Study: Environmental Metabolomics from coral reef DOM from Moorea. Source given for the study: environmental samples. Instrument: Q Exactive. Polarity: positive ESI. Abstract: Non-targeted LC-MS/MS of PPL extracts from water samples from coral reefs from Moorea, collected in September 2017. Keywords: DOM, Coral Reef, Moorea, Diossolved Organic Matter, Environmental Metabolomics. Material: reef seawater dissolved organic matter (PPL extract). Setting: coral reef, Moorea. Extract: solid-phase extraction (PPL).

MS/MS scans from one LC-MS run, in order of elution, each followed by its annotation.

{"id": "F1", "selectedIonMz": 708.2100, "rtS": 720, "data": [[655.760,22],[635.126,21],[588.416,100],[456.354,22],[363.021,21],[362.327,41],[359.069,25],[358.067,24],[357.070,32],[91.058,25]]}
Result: No confident match or formula.

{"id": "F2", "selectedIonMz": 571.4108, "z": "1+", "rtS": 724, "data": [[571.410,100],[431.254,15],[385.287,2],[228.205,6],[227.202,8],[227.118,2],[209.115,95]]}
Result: Unassigned.

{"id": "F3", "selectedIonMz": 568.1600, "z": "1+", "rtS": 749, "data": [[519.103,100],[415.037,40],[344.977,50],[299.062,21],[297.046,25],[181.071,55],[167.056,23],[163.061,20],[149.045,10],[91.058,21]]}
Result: Not annotated.
